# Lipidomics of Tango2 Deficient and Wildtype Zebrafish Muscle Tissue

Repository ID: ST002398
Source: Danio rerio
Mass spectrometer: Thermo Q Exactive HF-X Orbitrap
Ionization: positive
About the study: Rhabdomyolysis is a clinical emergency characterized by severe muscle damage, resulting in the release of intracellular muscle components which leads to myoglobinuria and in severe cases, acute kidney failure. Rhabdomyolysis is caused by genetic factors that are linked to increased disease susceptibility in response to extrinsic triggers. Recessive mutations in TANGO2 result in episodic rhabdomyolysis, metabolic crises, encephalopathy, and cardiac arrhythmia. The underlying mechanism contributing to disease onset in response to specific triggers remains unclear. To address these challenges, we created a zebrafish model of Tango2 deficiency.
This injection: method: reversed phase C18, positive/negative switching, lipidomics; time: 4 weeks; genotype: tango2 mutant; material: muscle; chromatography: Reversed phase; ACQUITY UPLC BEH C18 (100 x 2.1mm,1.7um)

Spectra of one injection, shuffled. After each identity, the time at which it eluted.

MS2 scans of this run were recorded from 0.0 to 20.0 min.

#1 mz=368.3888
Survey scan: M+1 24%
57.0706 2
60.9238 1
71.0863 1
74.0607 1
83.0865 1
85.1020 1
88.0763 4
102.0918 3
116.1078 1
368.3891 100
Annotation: Ion C24H50NO+, likely [M+H]+ of C24H49NO; structure open. Likely class: Fatty Acyls. RT = 9.7 min.
Fragment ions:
m/z 57.0706 C4H9+
m/z 71.0863 C5H11+
m/z 74.0607 C3H8NO+
m/z 83.0865 C6H11+
m/z 85.1020 C6H13+
m/z 88.0763 C4H10NO+
m/z 102.0918 C5H12NO+
m/z 116.1078 C6H14NO+
m/z 368.3891 C24H50NO+ (precursor)
Ranked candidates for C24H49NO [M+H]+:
48% tetracosanamide, CCCCCCCCCCCCCCCCCCCCCCCC(N)=O
5% N-dodecyldodecanamide, CCCCCCCCCCCCNC(=O)CCCCCCCCCCC
4% N-octylhexadecanamide, CCCCCCCCCCCCCCCC(=O)NCCCCCCCC
43% something else

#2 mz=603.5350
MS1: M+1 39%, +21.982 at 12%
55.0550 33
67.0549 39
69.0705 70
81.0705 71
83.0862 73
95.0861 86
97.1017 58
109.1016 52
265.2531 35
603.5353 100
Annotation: Ion C39H71O4+, likely [M+H-H2O]+ of C39H72O5; structure open. Likely class: Glycerolipids. RT = 9.9 min.
Fragment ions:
m/z 55.0550 C4H7+
m/z 67.0549 C5H7+
m/z 69.0705 C5H9+
m/z 81.0705 C6H9+
m/z 83.0862 C6H11+
m/z 95.0861 C7H11+
m/z 97.1017 C7H13+
m/z 109.1016 C8H13+
m/z 265.2531 C18H33O+
m/z 603.5353 C39H71O4+ (precursor)

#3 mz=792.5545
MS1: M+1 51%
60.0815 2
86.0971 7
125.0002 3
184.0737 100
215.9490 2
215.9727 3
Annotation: Composition C45H79NO8P+; not identified further. Likely class: Glycerophospholipids. RT = 9.2 min.
Fragment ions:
m/z 86.0971 C5H12N+
m/z 184.0737 C5H15NO4P+

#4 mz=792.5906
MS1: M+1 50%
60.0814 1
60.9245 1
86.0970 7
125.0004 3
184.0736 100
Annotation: [M+H]+ of PC O-38:6, C46H82NO7P (rule-based lipid annotation). RT = 10.1 min.
Fragment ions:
m/z 86.0970 C5H12N+
m/z 184.0736 C5H15NO4P+

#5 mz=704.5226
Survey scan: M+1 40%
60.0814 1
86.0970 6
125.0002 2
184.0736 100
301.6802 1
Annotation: Lipid: PC 30:1 (C38H74NO8P, [M+H]+). RT = 9.3 min.
Fragment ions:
m/z 86.0970 C5H12N+
m/z 184.0736 C5H15NO4P+

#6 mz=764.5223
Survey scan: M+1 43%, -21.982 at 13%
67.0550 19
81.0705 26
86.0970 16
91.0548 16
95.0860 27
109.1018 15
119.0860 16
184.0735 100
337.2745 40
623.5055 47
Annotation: Composition C43H75NO8P+; not identified further. Likely class: Glycerophospholipids. RT = 9.4 min.
Fragment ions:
m/z 67.0550 C5H7+
m/z 81.0705 C6H9+
m/z 86.0970 C5H12N+
m/z 91.0548 C7H7+
m/z 95.0860 C7H11+
m/z 109.1018 C8H13+
m/z 119.0860 C9H11+
m/z 184.0735 C5H15NO4P+
m/z 337.2745 C21H37O3+
m/z 623.5055 C41H67O4+

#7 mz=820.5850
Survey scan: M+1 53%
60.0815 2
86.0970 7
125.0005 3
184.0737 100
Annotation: Ion C47H83NO8P+, likely [M+H]+ of C47H82NO8P; structure open. Likely class: Glycerophospholipids. RT = 10.1 min.
Fragment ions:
m/z 86.0970 C5H12N+
m/z 184.0737 C5H15NO4P+

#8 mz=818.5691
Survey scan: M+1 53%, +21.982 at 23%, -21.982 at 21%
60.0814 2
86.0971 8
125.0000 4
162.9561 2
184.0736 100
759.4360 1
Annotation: Composition C47H81NO8P+; not identified further. Likely class: Glycerophospholipids. RT = 9.3 min.
Fragment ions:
m/z 86.0971 C5H12N+
m/z 184.0736 C5H15NO4P+

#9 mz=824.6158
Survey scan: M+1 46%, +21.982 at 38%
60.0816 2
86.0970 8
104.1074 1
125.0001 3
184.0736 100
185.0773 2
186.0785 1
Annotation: Composition C47H87NO8P+; not identified further. Likely class: Glycerophospholipids. RT = 10.1 min.
Fragment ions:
m/z 86.0970 C5H12N+
m/z 184.0736 C5H15NO4P+

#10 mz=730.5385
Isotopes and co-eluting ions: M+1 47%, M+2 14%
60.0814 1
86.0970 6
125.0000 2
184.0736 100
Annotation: Composition C40H77NO8P+; not identified further. Likely class: Glycerophospholipids. RT = 9.2 min.
Fragment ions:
m/z 86.0970 C5H12N+
m/z 184.0736 C5H15NO4P+

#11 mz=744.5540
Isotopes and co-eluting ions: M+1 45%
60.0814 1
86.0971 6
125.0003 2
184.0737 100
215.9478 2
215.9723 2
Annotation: Composition C41H79NO8P+; not identified further. Likely class: Glycerophospholipids. RT = 9.6 min.
Fragment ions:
m/z 86.0971 C5H12N+
m/z 184.0737 C5H15NO4P+

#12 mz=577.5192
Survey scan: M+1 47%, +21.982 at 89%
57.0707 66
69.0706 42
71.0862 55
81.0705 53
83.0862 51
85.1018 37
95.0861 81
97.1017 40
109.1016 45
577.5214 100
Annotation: Composition C37H69O4+; not identified further. Likely class: Glycerolipids. RT = 10.1 min.
Fragment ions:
m/z 57.0707 C4H9+
m/z 69.0706 C5H9+
m/z 71.0862 C5H11+
m/z 81.0705 C6H9+
m/z 83.0862 C6H11+
m/z 85.1018 C6H13+
m/z 95.0861 C7H11+
m/z 97.1017 C7H13+
m/z 109.1016 C8H13+
m/z 577.5214 C37H69O4+ (precursor)

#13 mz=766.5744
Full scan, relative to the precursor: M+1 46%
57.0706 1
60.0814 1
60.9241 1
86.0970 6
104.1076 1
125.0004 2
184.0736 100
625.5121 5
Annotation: [M+H]+ of PC O-36:5, C44H80NO7P (rule-based lipid annotation). RT = 9.8 min.
Fragment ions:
m/z 86.0970 C5H12N+
m/z 184.0736 C5H15NO4P+

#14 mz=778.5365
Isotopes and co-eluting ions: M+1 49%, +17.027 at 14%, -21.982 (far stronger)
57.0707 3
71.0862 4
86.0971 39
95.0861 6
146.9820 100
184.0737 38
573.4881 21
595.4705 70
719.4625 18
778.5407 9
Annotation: Ion C42H78NNaO8P+, likely [M+Na]+ of C42H78NO8P; structure open. Likely class: Glycerophospholipids. RT = 9.4 min.
Fragment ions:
m/z 86.0971 C5H12N+
m/z 95.0861 C7H11+
m/z 146.9820 C2H5NaO4P+
m/z 719.4625 C39H69NaO8P+
m/z 778.5407 C42H78NNaO8P+ (precursor)

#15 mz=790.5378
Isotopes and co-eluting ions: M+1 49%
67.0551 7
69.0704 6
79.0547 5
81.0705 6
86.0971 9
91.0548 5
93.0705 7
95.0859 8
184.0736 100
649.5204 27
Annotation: Composition C45H77NO8P+; not identified further. Likely class: Glycerophospholipids. RT = 9.9 min.
Fragment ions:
m/z 67.0551 C5H7+
m/z 69.0704 C5H9+
m/z 79.0547 C6H7+
m/z 81.0705 C6H9+
m/z 86.0971 C5H12N+
m/z 91.0548 C7H7+
m/z 93.0705 C7H9+
m/z 95.0859 C7H11+
m/z 184.0736 C5H15NO4P+

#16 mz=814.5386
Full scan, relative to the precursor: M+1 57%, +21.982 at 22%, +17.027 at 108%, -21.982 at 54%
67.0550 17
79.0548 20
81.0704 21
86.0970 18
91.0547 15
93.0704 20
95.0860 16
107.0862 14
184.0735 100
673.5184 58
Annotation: Composition C47H77NO8P+; not identified further. Likely class: Glycerophospholipids. RT = 9.3 min.
Fragment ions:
m/z 67.0550 C5H7+
m/z 79.0548 C6H7+
m/z 81.0704 C6H9+
m/z 86.0970 C5H12N+
m/z 91.0547 C7H7+
m/z 93.0704 C7H9+
m/z 95.0860 C7H11+
m/z 107.0862 C8H11+
m/z 184.0735 C5H15NO4P+

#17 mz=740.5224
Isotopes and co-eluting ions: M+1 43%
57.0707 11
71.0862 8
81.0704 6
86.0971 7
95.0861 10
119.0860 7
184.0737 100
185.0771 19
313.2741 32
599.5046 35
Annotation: Composition C41H75NO8P+; not identified further. Likely class: Glycerophospholipids. RT = 10.1 min.
Fragment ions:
m/z 57.0707 C4H9+
m/z 71.0862 C5H11+
m/z 81.0704 C6H9+
m/z 86.0971 C5H12N+
m/z 95.0861 C7H11+
m/z 119.0860 C9H11+
m/z 184.0737 C5H15NO4P+
m/z 313.2741 C19H37O3+
m/z 599.5046 C39H67O4+

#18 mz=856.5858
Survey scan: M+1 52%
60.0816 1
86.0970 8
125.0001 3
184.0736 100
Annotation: [M+H]+ of PC 42:9, C50H82NO8P. RT = 9.1 min.
Fragment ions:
m/z 86.0970 C5H12N+
m/z 184.0736 C5H15NO4P+

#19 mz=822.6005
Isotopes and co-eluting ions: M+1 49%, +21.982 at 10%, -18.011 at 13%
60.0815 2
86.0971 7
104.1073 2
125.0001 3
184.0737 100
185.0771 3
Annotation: Composition C47H85NO8P+; not identified further. Likely class: Glycerophospholipids. RT = 9.7 min.
Fragment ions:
m/z 86.0971 C5H12N+
m/z 184.0737 C5H15NO4P+

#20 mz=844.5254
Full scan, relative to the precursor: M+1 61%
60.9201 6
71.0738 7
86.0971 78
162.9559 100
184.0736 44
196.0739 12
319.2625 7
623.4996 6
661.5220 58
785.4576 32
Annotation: [M+K]+ of PC 38:6, C46H80NO8P. This ion alone may not settle the call. RT = 9.5 min.
Fragment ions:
m/z 86.0971 C5H12N+
m/z 162.9559 C2H5KO4P+
m/z 785.4576 C43H71KO8P+

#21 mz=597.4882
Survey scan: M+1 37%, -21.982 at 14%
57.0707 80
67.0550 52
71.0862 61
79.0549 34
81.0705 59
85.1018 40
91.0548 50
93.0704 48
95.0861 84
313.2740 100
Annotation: Composition C39H65O4+; not identified further. RT = 9.5 min.
Fragment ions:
m/z 57.0707 C4H9+
m/z 67.0550 C5H7+
m/z 71.0862 C5H11+
m/z 79.0549 C6H7+
m/z 81.0705 C6H9+
m/z 85.1018 C6H13+
m/z 91.0548 C7H7+
m/z 93.0704 C7H9+
m/z 95.0861 C7H11+
m/z 313.2740 C19H37O3+

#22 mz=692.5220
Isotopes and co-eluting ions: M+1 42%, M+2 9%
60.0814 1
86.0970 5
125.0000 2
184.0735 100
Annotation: [M+H]+ of PC 29:0, C37H74NO8P. RT = 9.3 min.
Fragment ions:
m/z 86.0970 C5H12N+
m/z 184.0735 C5H15NO4P+

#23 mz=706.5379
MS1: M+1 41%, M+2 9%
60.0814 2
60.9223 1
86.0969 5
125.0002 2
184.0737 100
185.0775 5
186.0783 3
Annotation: Lipid: PC 30:0 (C38H76NO8P, [M+H]+). RT = 9.9 min.
Fragment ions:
m/z 86.0969 C5H12N+
m/z 184.0737 C5H15NO4P+

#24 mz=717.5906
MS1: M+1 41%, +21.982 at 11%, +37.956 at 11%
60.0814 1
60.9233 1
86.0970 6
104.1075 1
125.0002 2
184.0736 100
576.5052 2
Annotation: Level 3: SM 35:1;O2 | C40H81N2O6P | [M+H]+. Sum composition; the individual chains are not resolved. RT = 10.2 min.
Fragment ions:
m/z 86.0970 C5H12N+
m/z 184.0736 C5H15NO4P+

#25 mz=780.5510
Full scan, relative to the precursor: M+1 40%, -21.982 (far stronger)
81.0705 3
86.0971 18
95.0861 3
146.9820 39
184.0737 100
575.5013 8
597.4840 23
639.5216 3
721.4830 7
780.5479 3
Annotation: Composition C42H80NNaO8P+; not identified further. Likely class: Glycerophospholipids. RT = 10.1 min.
Fragment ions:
m/z 86.0971 C5H12N+
m/z 146.9820 C2H5NaO4P+
m/z 575.5013 C35H68NaO4+
m/z 721.4830 C39H71NaO8P+
m/z 780.5479 C42H80NNaO8P+ (precursor)

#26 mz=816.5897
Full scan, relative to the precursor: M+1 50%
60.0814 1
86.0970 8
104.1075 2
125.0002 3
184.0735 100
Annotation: [M+H]+ of PC O-40:8, C48H82NO7P (rule-based lipid annotation). Only the total of carbons and double bonds is known. RT = 9.4 min.
Fragment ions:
m/z 86.0970 C5H12N+
m/z 184.0735 C5H15NO4P+

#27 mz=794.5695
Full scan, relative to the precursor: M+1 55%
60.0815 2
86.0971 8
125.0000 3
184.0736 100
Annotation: Ion C45H81NO8P+, likely [M+H]+ of C45H80NO8P; structure open. Likely class: Glycerophospholipids. RT = 9.7 min.
Fragment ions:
m/z 86.0971 C5H12N+
m/z 184.0736 C5H15NO4P+

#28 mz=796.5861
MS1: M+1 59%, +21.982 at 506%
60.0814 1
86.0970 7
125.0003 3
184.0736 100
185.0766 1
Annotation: Composition C45H83NO8P+; not identified further. Likely class: Glycerophospholipids. RT = 9.2 min.
Fragment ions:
m/z 86.0970 C5H12N+
m/z 184.0736 C5H15NO4P+

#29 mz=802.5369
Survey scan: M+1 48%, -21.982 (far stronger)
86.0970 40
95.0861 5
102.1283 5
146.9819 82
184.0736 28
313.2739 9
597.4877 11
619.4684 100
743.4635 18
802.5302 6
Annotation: Ion C44H78NNaO8P+, likely [M+Na]+ of C44H78NO8P; structure open. Likely class: Glycerophospholipids. RT = 9.2 min.
Fragment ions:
m/z 86.0970 C5H12N+
m/z 95.0861 C7H11+
m/z 102.1283 C6H16N+
m/z 146.9819 C2H5NaO4P+
m/z 313.2739 C19H37O3+
m/z 743.4635 C41H69NaO8P+
m/z 802.5302 C44H78NNaO8P+ (precursor)

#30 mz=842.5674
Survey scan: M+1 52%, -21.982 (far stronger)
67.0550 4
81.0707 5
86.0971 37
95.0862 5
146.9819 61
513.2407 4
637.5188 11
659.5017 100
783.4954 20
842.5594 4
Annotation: Ion C47H82NNaO8P+, likely [M+Na]+ of C47H82NO8P; structure open. Likely class: Glycerophospholipids. RT = 9.9 min.
Fragment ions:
m/z 67.0550 C5H7+
m/z 81.0707 C6H9+
m/z 86.0971 C5H12N+
m/z 95.0862 C7H11+
m/z 146.9819 C2H5NaO4P+
m/z 513.2407 C27H39NaO6P+
m/z 783.4954 C44H73NaO8P+

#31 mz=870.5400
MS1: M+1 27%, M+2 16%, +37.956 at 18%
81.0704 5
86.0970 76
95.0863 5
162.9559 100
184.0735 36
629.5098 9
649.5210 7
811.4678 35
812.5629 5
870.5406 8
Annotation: [M+K]+ of PC 40:7, C48H82NO8P. This ion alone may not settle the call. RT = 9.6 min.
Fragment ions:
m/z 81.0704 C6H9+
m/z 86.0970 C5H12N+
m/z 95.0863 C7H11+
m/z 162.9559 C2H5KO4P+
m/z 811.4678 C45H73KO8P+
m/z 812.5629 C48H79NO7P+
m/z 870.5406 C48H82KNO8P+ (precursor)

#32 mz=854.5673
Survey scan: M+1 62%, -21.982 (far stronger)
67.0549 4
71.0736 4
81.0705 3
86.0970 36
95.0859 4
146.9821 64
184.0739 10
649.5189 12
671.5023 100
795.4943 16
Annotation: Ion C48H82NNaO8P+, likely [M+Na]+ of C48H82NO8P; structure open. Likely class: Glycerophospholipids. RT = 9.7 min.
Fragment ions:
m/z 86.0970 C5H12N+
m/z 95.0859 C7H11+
m/z 146.9821 C2H5NaO4P+
m/z 795.4943 C45H73NaO8P+

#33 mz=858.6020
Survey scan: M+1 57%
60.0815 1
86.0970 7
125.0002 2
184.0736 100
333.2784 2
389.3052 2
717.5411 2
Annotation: Lipid: PC 42:8 (C50H84NO8P, [M+H]+). RT = 9.7 min.
Fragment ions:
m/z 86.0970 C5H12N+
m/z 184.0736 C5H15NO4P+

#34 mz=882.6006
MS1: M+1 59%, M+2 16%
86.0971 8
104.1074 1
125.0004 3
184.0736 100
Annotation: Ion C52H85NO8P+, likely [M+H]+ of C52H84NO8P; structure open. Likely class: Glycerophospholipids. RT = 9.3 min.
Fragment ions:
m/z 86.0971 C5H12N+
m/z 184.0736 C5H15NO4P+

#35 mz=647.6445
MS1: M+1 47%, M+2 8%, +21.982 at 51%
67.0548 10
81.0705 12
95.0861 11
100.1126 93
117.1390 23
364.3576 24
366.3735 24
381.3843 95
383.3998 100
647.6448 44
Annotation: Ion C42H83N2O2+, likely [M+H]+ of C42H82N2O2; structure open. Likely class: Fatty Acyls. RT = 9.3 min.
Fragment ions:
m/z 67.0548 C5H7+
m/z 81.0705 C6H9+
m/z 95.0861 C7H11+
m/z 100.1126 C6H14N+
m/z 117.1390 C6H17N2+
m/z 364.3576 C24H46NO+
m/z 366.3735 C24H48NO+
m/z 381.3843 C24H49N2O+
m/z 383.3998 C24H51N2O+
m/z 647.6448 C42H83N2O2+ (precursor)
Ranked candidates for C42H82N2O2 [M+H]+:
20% CCCCCCCCC=CCCCCCCCC(=O)NCCCCC(C)NC(=O)CCCCCCCCCCCCCCCCC
13% CCCCCCCCC=CCCCCCCCC(=O)NCCCCCCNC(=O)CCCCCCCCCCCCCCCCC (in silico)
67% something else

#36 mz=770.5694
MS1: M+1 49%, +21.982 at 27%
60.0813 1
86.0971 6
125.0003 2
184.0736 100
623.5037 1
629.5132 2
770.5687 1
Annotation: Composition C43H81NO8P+; not identified further. Likely class: Glycerophospholipids. RT = 9.8 min.
Fragment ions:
m/z 86.0971 C5H12N+
m/z 184.0736 C5H15NO4P+
m/z 770.5687 C43H81NO8P+ (precursor)
